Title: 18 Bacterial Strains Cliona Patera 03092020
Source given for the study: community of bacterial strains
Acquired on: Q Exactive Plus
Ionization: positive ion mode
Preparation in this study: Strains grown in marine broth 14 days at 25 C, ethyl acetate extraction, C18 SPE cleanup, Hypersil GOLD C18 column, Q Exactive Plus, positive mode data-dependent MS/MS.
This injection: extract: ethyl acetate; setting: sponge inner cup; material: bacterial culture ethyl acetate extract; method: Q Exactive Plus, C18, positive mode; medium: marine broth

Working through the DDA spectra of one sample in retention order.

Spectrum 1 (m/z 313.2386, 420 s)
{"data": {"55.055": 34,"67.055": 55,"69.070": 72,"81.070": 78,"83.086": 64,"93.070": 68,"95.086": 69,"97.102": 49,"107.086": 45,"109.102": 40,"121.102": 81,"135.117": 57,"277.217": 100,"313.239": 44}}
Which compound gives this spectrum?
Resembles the [M+H-H2O]+ spectrum of FA 18:2;O3 (m/z 311.2217); the precursor differs by +H2. (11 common, 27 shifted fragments) That gives C18H33O4+. Suggests two more hydrogens (a reduced form). The link is tentative.
Peaks:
  55.055 C4H7+
  67.055 C5H7+
  69.070 C5H9+
  81.070 C6H9+
  83.086 C6H11+
  93.070 C7H9+
  95.086 C7H11+
  97.102 C7H13+
  107.086 C8H11+
  109.102 C8H13+
  121.102 C9H13+
  135.117 C10H15+
  277.217 C18H29O2+ (2 H2O lost)
  313.239 C18H33O4+ (precursor)

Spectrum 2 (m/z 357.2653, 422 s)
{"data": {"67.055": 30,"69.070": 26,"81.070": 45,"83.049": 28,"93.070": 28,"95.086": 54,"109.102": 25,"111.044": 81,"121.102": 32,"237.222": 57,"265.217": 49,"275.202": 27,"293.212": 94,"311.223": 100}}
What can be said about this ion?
Ion C20H37O5+, likely [M+H]+ of C20H36O5; structure open.
Peaks:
  67.055 C5H7+
  69.070 C5H9+
  81.070 C6H9+
  83.049 C5H7O+
  93.070 C7H9+
  95.086 C7H11+
  109.102 C8H13+
  111.044 C6H7O2+
  121.102 C9H13+
  237.222 C16H29O+
  265.217 C17H29O2+ (C3H8O3 lost)
  275.202 C18H27O2+ (C2H10O3 lost)
  293.212 C18H29O3+ (C2H8O2 lost)
  311.223 C18H31O4+ (C2H6O lost)

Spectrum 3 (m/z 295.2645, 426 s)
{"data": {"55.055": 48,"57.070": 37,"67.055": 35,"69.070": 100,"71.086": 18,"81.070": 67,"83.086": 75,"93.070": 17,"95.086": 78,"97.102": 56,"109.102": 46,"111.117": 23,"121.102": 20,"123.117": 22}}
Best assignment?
Composition C19H35O2+; not identified further. Class: Fatty Acyls.
Peaks:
  55.055 C4H7+
  57.070 C4H9+
  67.055 C5H7+
  69.070 C5H9+
  71.086 C5H11+
  81.070 C6H9+
  83.086 C6H11+
  93.070 C7H9+
  95.086 C7H11+
  97.102 C7H13+
  109.102 C8H13+
  111.117 C8H15+
  121.102 C9H13+
  123.117 C9H15+

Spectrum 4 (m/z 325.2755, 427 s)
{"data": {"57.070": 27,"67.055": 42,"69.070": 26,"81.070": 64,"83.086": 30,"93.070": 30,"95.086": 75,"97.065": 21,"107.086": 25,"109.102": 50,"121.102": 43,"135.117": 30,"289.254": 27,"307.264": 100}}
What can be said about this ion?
Composition C20H37O3+; not identified further.
Peaks:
  57.070 C4H9+
  67.055 C5H7+
  69.070 C5H9+
  81.070 C6H9+
  83.086 C6H11+
  93.070 C7H9+
  95.086 C7H11+
  97.065 C6H9O+
  107.086 C8H11+
  109.102 C8H13+
  121.102 C9H13+
  135.117 C10H15+
  289.254 C20H33O+ (2 H2O lost)
  307.264 C20H35O2+ (H2O lost)

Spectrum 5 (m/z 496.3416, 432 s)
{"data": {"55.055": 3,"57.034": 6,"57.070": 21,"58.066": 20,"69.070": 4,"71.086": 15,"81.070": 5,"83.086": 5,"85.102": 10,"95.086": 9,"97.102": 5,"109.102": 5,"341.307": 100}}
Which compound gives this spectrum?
The ion is best explained as C24H51NO7P+.
Peaks:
  57.034 C3H5O+
  57.070 C4H9+
  58.066 C3H8N+
  69.070 C5H9+
  71.086 C5H11+
  81.070 C6H9+
  83.086 C6H11+
  85.102 C6H13+
  95.086 C7H11+
  97.102 C7H13+
  109.102 C8H13+
  341.307 C21H41O3+

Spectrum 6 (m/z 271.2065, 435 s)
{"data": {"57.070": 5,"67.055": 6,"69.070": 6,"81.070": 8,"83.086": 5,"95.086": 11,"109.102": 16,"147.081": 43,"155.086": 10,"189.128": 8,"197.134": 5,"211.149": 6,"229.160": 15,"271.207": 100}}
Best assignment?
Composition C19H27O+; not identified further.
Peaks:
  57.070 C4H9+
  67.055 C5H7+
  69.070 C5H9+
  81.070 C6H9+
  83.086 C6H11+
  95.086 C7H11+
  109.102 C8H13+
  147.081 C10H11O+
  155.086 C12H11+
  189.128 C13H17O+ (C6H10 lost)
  211.149 C16H19+ (C3H8O lost)
  229.160 C16H21O+ (C3H6 lost)
  271.207 C19H27O+ (precursor)

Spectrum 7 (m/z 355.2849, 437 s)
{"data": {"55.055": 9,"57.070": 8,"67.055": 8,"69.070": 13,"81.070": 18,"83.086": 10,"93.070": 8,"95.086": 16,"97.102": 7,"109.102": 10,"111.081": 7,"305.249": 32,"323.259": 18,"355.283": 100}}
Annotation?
Composition C21H39O4+; not identified further.
Peaks:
  55.055 C4H7+
  57.070 C4H9+
  67.055 C5H7+
  69.070 C5H9+
  81.070 C6H9+
  83.086 C6H11+
  93.070 C7H9+
  95.086 C7H11+
  97.102 C7H13+
  109.102 C8H13+
  111.081 C7H11O+
  305.249 C20H33O2+ (CH6O2 lost)
  323.259 C20H35O3+ (CH4O lost)
  355.283 C21H39O4+ (precursor)

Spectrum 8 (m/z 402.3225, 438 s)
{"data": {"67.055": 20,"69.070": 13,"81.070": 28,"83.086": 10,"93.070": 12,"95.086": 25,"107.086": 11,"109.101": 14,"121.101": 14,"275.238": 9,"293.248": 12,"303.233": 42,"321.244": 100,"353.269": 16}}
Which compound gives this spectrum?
Ion C22H44NO5+, likely [M+NH4]+ of C22H40O5; structure open.
Peaks:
  67.055 C5H7+
  69.070 C5H9+
  81.070 C6H9+
  83.086 C6H11+
  93.070 C7H9+
  95.086 C7H11+
  107.086 C8H11+
  109.101 C8H13+
  121.101 C9H13+
  293.248 C19H33O2+
  303.233 C20H31O2+ (C2H13NO3 lost)
  321.244 C20H33O3+ (C2H11NO2 lost)
  353.269 C21H37O4+ (CH7NO lost)

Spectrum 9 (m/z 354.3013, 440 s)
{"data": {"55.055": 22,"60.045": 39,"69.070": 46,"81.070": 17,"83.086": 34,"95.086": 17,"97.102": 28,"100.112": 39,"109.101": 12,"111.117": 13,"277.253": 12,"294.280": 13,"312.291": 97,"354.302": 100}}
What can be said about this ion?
Ion C21H40NO3+, likely [M+H]+ of C21H39NO3; structure open.
Peaks:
  55.055 C4H7+
  60.045 C2H6NO+
  69.070 C5H9+
  81.070 C6H9+
  83.086 C6H11+
  95.086 C7H11+
  97.102 C7H13+
  100.112 C6H14N+
  109.101 C8H13+
  111.117 C8H15+
  277.253 C19H33O+ (C2H7NO2 lost)
  294.280 C19H36NO+ (C2H4O2 lost)
  312.291 C19H38NO2+ (C2H2O lost)
  354.302 C21H40NO3+ (precursor)

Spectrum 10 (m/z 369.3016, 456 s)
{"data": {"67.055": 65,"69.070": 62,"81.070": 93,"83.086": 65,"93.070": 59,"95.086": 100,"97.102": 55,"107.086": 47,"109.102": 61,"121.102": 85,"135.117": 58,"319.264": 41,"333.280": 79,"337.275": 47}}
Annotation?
Composition C22H41O4+; not identified further.
Peaks:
  67.055 C5H7+
  69.070 C5H9+
  81.070 C6H9+
  83.086 C6H11+
  93.070 C7H9+
  95.086 C7H11+
  97.102 C7H13+
  107.086 C8H11+
  109.102 C8H13+
  121.102 C9H13+
  135.117 C10H15+
  319.264 C21H35O2+ (CH6O2 lost)
  333.280 C22H37O2+ (2 H2O lost)
  337.275 C21H37O3+ (CH4O lost)

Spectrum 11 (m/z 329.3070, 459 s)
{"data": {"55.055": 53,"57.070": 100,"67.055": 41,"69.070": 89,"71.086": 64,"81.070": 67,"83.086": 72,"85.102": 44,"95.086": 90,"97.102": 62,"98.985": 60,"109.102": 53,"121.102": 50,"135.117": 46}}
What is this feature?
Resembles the [M+H]+ spectrum of Methyl 12-hydroxyoctadecanoate (CCCCCCC(O)CCCCCCCCCCC(=O)OC, m/z 315.2894); the precursor differs by +CH2. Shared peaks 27, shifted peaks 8. So [M+H]+ of C20H40O3. Most simply one more CH2 (methylated form or homolog), position undetermined. The link is tentative.
Peaks:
  55.055 C4H7+
  57.070 C4H9+
  67.055 C5H7+
  69.070 C5H9+
  71.086 C5H11+
  81.070 C6H9+
  83.086 C6H11+
  85.102 C6H13+
  95.086 C7H11+
  97.102 C7H13+
  109.102 C8H13+
  121.102 C9H13+
  135.117 C10H15+

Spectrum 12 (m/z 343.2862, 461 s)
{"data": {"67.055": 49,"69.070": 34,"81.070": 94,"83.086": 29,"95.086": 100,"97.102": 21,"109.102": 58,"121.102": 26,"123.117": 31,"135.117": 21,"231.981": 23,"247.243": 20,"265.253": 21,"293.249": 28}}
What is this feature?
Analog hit: FA 18:1;O2 | [M+H]+ | delta +28.0313 | +C2H4. (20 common, 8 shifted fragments) Formula C20H38O4, [M+H]+. The formula is firmer than the structure.
Peaks:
  67.055 C5H7+
  69.070 C5H9+
  81.070 C6H9+
  83.086 C6H11+
  95.086 C7H11+
  97.102 C7H13+
  109.102 C8H13+
  121.102 C9H13+
  123.117 C9H15+
  135.117 C10H15+

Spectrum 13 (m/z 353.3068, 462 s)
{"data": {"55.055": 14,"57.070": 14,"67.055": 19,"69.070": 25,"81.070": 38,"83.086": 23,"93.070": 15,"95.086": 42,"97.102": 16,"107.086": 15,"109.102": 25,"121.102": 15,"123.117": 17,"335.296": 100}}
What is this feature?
Composition C22H41O3+; not identified further.
Peaks:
  55.055 C4H7+
  57.070 C4H9+
  67.055 C5H7+
  69.070 C5H9+
  81.070 C6H9+
  83.086 C6H11+
  93.070 C7H9+
  95.086 C7H11+
  97.102 C7H13+
  107.086 C8H11+
  109.102 C8H13+
  121.102 C9H13+
  123.117 C9H15+
  335.296 C22H39O2+ (H2O lost)

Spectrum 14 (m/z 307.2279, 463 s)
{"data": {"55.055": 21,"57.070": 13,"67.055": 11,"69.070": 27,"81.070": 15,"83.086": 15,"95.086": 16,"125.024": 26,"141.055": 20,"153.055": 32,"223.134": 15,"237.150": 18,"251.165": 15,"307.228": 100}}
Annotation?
Composition C19H31O3+; not identified further.
Peaks:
  55.055 C4H7+
  57.070 C4H9+
  67.055 C5H7+
  69.070 C5H9+
  81.070 C6H9+
  83.086 C6H11+
  95.086 C7H11+
  125.024 C6H5O3+
  141.055 C7H9O3+
  153.055 C8H9O3+
  223.134 C13H19O3+ (C6H12 lost)
  237.150 C14H21O3+ (C5H10 lost)
  251.165 C15H23O3+ (C4H8 lost)
  307.228 C19H31O3+ (precursor)

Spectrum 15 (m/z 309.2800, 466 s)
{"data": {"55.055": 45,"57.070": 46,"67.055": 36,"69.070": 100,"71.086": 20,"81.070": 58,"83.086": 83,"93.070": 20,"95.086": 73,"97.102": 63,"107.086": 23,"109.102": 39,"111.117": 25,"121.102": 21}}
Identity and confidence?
Composition C20H37O2+; not identified further. Class: Fatty Acyls.
Peaks:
  55.055 C4H7+
  57.070 C4H9+
  67.055 C5H7+
  69.070 C5H9+
  71.086 C5H11+
  81.070 C6H9+
  83.086 C6H11+
  93.070 C7H9+
  95.086 C7H11+
  97.102 C7H13+
  107.086 C8H11+
  109.102 C8H13+
  111.117 C8H15+
  121.102 C9H13+

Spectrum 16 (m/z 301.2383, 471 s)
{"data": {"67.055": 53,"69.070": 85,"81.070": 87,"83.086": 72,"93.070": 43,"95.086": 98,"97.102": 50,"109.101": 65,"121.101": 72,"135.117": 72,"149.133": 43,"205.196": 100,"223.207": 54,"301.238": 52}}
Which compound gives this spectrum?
Ion C17H33O4+, likely [M+H]+ of C17H32O4; structure open.
Peaks:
  67.055 C5H7+
  69.070 C5H9+
  81.070 C6H9+
  83.086 C6H11+
  93.070 C7H9+
  95.086 C7H11+
  97.102 C7H13+
  109.101 C8H13+
  121.101 C9H13+
  135.117 C10H15+
  149.133 C11H17+
  205.196 C15H25+ (C2H8O4 lost)
  223.207 C15H27O+ (C2H6O3 lost)
  301.238 C17H33O4+ (precursor)

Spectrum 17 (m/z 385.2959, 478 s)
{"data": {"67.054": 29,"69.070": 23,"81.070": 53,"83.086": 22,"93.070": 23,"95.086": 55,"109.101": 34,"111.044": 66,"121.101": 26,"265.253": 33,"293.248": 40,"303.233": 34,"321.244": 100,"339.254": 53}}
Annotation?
Composition C22H41O5+; not identified further.
Peaks:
  67.054 C5H7+
  69.070 C5H9+
  81.070 C6H9+
  83.086 C6H11+
  93.070 C7H9+
  95.086 C7H11+
  109.101 C8H13+
  111.044 C6H7O2+
  121.101 C9H13+
  265.253 C18H33O+
  293.248 C19H33O2+ (C3H8O3 lost)
  303.233 C20H31O2+ (C2H10O3 lost)
  321.244 C20H33O3+ (C2H8O2 lost)
  339.254 C20H35O4+ (C2H6O lost)

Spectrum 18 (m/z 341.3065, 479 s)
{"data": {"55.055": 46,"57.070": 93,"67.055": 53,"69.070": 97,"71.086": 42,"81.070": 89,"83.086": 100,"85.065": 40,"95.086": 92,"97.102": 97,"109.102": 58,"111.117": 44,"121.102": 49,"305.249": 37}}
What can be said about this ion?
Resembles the [M+H]+ spectrum of FA 22:1 (m/z 339.3258); the precursor differs by +O -CH2. (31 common, 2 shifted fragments) Likely C21H40O3, observed as [M+H]+.
Peaks:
  55.055 C4H7+
  57.070 C4H9+
  67.055 C5H7+
  69.070 C5H9+
  71.086 C5H11+
  81.070 C6H9+
  83.086 C6H11+
  85.065 C5H9O+
  95.086 C7H11+
  97.102 C7H13+
  109.102 C8H13+
  111.117 C8H15+
  121.102 C9H13+

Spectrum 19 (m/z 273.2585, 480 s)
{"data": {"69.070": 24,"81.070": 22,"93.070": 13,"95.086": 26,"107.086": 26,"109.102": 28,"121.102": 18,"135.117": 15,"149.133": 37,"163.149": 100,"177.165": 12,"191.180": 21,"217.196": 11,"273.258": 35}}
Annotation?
Composition C20H33+; not identified further.
Peaks:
  69.070 C5H9+
  81.070 C6H9+
  93.070 C7H9+
  95.086 C7H11+
  107.086 C8H11+
  109.102 C8H13+
  121.102 C9H13+
  135.117 C10H15+
  149.133 C11H17+
  163.149 C12H19+
  177.165 C13H21+ (C7H12 lost)
  191.180 C14H23+ (C6H10 lost)
  217.196 C16H25+ (C4H8 lost)
  273.258 C20H33+ (precursor)

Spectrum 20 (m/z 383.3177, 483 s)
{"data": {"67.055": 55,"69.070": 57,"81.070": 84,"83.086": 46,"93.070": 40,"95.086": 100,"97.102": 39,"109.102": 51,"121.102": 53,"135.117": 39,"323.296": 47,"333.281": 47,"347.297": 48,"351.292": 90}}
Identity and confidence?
Composition C23H43O4+; not identified further.
Ranked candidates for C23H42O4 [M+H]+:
  [(E,2S)-2-hydroxy-4-oxohenicos-12-enyl] acetate, CCCCCCCCC=CCCCCCCCC(=O)CC(O)COC(C)=O (10%)
  not listed (90%)
Peaks:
  67.055 C5H7+
  69.070 C5H9+
  81.070 C6H9+
  83.086 C6H11+
  93.070 C7H9+
  95.086 C7H11+
  97.102 C7H13+
  109.102 C8H13+
  121.102 C9H13+
  135.117 C10H15+

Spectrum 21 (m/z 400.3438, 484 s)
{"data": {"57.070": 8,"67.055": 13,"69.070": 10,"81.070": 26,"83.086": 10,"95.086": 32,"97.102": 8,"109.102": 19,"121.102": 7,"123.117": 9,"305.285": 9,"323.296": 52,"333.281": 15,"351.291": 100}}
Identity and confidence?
Ion C23H46NO4+, likely [M+NH4]+ of C23H42O4; structure open.
Peaks:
  57.070 C4H9+
  67.055 C5H7+
  69.070 C5H9+
  81.070 C6H9+
  83.086 C6H11+
  95.086 C7H11+
  97.102 C7H13+
  109.102 C8H13+
  121.102 C9H13+
  123.117 C9H15+
  305.285 C21H37O+ (C2H9NO3 lost)
  333.281 C22H37O2+ (CH9NO2 lost)
  351.291 C22H39O3+ (CH7NO lost)

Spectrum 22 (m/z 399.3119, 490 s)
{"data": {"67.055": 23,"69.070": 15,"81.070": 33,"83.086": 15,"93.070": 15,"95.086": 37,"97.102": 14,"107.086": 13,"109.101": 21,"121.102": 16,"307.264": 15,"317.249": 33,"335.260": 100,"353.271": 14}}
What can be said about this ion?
Ion C23H43O5+, likely [M+H]+ of C23H42O5; structure open.
Ranked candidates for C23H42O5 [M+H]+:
  CCCCCCCCCCCCCCCC1(OC)C=CC(CC(=O)OC)OO1 (43%)
  not listed (57%)
Peaks:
  67.055 C5H7+
  69.070 C5H9+
  81.070 C6H9+
  83.086 C6H11+
  93.070 C7H9+
  95.086 C7H11+
  97.102 C7H13+
  107.086 C8H11+
  109.101 C8H13+
  121.102 C9H13+
  307.264 C20H35O2+ (C3H8O3 lost)
  317.249 C21H33O2+ (C2H10O3 lost)
  335.260 C21H35O3+ (C2H8O2 lost)

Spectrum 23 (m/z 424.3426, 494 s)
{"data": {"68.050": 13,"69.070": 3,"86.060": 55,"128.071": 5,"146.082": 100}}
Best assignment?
Composition C25H46NO4+; not identified further. Class: Carboxylic acids and derivatives.
Peaks:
  68.050 C4H6N+
  86.060 C4H8NO+
  128.071 C6H10NO2+
  146.082 C6H12NO3+

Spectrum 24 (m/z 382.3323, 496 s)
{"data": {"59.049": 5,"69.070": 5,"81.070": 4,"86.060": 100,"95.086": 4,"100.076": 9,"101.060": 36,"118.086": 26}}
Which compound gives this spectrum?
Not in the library, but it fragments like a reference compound (CCCCCCCCCCCCCCCC(=O)NCCCCC(=O)O) offset by +26.0157 = +C2H2. (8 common, 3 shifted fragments) That gives C23H43NO3 ([M+H]+). Likely change: C2H2 more (two carbons and a double bond).
Peaks:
  59.049 C3H7O+
  69.070 C5H9+
  81.070 C6H9+
  86.060 C4H8NO+
  95.086 C7H11+
  100.076 C5H10NO+
  101.060 C5H9O2+
  118.086 C5H12NO2+

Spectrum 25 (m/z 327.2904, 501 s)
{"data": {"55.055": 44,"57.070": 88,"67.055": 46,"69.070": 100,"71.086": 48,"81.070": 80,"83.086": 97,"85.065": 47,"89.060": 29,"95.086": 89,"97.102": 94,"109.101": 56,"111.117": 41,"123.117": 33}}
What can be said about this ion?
Level 3: related to the [M+H]+ ion of Methyl 12-hydroxyoctadecanoate, CCCCCCC(O)CCCCCCCCCCC(=O)OC, with +C (+12.0000 Da). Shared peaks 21, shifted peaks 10. That gives C20H38O3 ([M+H]+). The scaffold is a hypothesis.
Peaks:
  55.055 C4H7+
  57.070 C4H9+
  67.055 C5H7+
  69.070 C5H9+
  71.086 C5H11+
  81.070 C6H9+
  83.086 C6H11+
  85.065 C5H9O+
  95.086 C7H11+
  97.102 C7H13+
  109.101 C8H13+
  111.117 C8H15+
  123.117 C9H15+

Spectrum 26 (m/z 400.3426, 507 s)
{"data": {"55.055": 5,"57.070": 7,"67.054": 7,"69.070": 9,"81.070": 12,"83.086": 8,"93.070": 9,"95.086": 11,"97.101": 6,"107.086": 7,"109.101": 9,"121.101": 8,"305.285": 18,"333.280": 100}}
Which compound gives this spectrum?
Composition C23H46NO4+; not identified further.
Peaks:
  55.055 C4H7+
  57.070 C4H9+
  67.054 C5H7+
  69.070 C5H9+
  81.070 C6H9+
  83.086 C6H11+
  93.070 C7H9+
  95.086 C7H11+
  97.101 C7H13+
  107.086 C8H11+
  109.101 C8H13+
  121.101 C9H13+
  305.285 C21H37O+ (C2H9NO3 lost)
  333.280 C22H37O2+ (CH9NO2 lost)

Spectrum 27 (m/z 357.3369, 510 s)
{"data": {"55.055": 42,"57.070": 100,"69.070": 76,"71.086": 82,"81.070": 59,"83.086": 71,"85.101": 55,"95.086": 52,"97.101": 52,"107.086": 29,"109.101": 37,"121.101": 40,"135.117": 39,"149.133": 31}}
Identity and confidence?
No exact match. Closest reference: FA 22:1 ([M+H]+ 339.3258), shifted by +18.0106 (+H2O). 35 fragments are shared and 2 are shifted. That gives C22H45O3+. Most simply water added: a hydrated form, or a less dehydrated ion of the same compound, position undetermined.
Peaks:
  55.055 C4H7+
  57.070 C4H9+
  69.070 C5H9+
  71.086 C5H11+
  81.070 C6H9+
  83.086 C6H11+
  85.101 C6H13+
  95.086 C7H11+
  97.101 C7H13+
  107.086 C8H11+
  109.101 C8H13+
  121.101 C9H13+
  135.117 C10H15+
  149.133 C11H17+

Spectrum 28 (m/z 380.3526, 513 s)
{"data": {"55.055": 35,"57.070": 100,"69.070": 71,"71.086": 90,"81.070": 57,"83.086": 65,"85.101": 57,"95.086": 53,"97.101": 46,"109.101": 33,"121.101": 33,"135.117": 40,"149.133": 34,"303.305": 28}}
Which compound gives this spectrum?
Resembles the [M+H]+ spectrum of FA 22:1 amide (m/z 338.3417); the precursor differs by +C2H2O. (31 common, 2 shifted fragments) That gives C24H45NO2 ([M+H]+). Probably an acetyl group added; the site is not known. Treat the relationship as a lead only.
Peaks:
  55.055 C4H7+
  57.070 C4H9+
  69.070 C5H9+
  71.086 C5H11+
  81.070 C6H9+
  83.086 C6H11+
  85.101 C6H13+
  95.086 C7H11+
  97.101 C7H13+
  109.101 C8H13+
  121.101 C9H13+
  135.117 C10H15+
  149.133 C11H17+
  303.305 C22H39+ (C2H7NO2 lost)

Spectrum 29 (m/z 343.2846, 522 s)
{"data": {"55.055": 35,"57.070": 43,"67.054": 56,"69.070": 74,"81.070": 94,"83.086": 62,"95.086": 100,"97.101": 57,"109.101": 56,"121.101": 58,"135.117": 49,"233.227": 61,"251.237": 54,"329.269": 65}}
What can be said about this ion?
Level 3: related to MG 18:1, with -CH2 (-14.0157 Da). 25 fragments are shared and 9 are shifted. That gives C20H38O4 ([M+H]+). Reads as one CH2 fewer (demethylated form or lower homolog). The scaffold is a hypothesis.
Peaks:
  55.055 C4H7+
  57.070 C4H9+
  67.054 C5H7+
  69.070 C5H9+
  81.070 C6H9+
  83.086 C6H11+
  95.086 C7H11+
  97.101 C7H13+
  109.101 C8H13+
  121.101 C9H13+
  135.117 C10H15+
  233.227 C17H29+
  251.237 C17H31O+ (C3H8O3 lost)

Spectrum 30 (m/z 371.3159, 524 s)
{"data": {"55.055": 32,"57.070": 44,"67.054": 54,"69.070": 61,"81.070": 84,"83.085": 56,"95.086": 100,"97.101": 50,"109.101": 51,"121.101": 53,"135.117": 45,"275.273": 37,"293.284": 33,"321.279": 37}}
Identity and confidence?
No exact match. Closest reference: Methyl 12-hydroxyoctadecanoate, CCCCCCC(O)CCCCCCCCCCC(=O)OC ([M+H]+ 315.2894), shifted by +56.0262 (+C3H4O). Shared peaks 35, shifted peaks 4. Ion C22H43O4+, neutral C22H42O4.
Peaks:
  55.055 C4H7+
  57.070 C4H9+
  67.054 C5H7+
  69.070 C5H9+
  81.070 C6H9+
  83.085 C6H11+
  95.086 C7H11+
  97.101 C7H13+
  109.101 C8H13+
  121.101 C9H13+
  135.117 C10H15+
  321.279 C21H37O2+ (CH6O2 lost)

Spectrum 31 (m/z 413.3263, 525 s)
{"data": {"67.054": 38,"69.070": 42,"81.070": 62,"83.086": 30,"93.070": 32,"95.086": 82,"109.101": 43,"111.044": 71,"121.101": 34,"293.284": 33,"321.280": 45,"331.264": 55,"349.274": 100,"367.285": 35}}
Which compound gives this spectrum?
Ion C24H45O5+, likely [M+H]+ of C24H44O5; structure open.
Ranked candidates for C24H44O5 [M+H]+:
  CCCCCCCCCCCCCCCCC1(OC)C=CC(CC(=O)OC)OO1 (28%)
  not listed (72%)
Peaks:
  67.054 C5H7+
  69.070 C5H9+
  81.070 C6H9+
  83.086 C6H11+
  93.070 C7H9+
  95.086 C7H11+
  109.101 C8H13+
  111.044 C6H7O2+
  121.101 C9H13+
  293.284 C20H37O+
  321.280 C21H37O2+ (C3H8O3 lost)
  331.264 C22H35O2+ (C2H10O3 lost)
  349.274 C22H37O3+ (C2H8O2 lost)
  367.285 C22H39O4+ (C2H6O lost)

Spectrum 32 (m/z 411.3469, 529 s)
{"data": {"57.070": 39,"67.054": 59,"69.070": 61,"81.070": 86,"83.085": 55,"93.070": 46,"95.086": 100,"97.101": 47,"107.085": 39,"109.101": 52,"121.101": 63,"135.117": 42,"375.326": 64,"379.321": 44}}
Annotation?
Level 3: related to the [M+H]+ ion of Neodihydroprotolichesterinic acid, CC1C(=O)OC(CCCCCCCCCC(C)(C)C)C1C(=O)O, with +C6H12 (+84.0939 Da). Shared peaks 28, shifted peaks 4. That gives C25H46O4 ([M+H]+). Treat the relationship as a lead only.
Peaks:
  57.070 C4H9+
  67.054 C5H7+
  69.070 C5H9+
  81.070 C6H9+
  83.085 C6H11+
  93.070 C7H9+
  95.086 C7H11+
  97.101 C7H13+
  107.085 C8H11+
  109.101 C8H13+
  121.101 C9H13+
  135.117 C10H15+
  375.326 C25H43O2+ (2 H2O lost)

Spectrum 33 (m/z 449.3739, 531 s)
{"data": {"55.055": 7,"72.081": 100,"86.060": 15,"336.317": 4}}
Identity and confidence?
Best ion formula, uncertain: C27H49N2O3+.
Peaks:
  55.055 C4H7+
  72.081 C4H10N+
  86.060 C4H8NO+
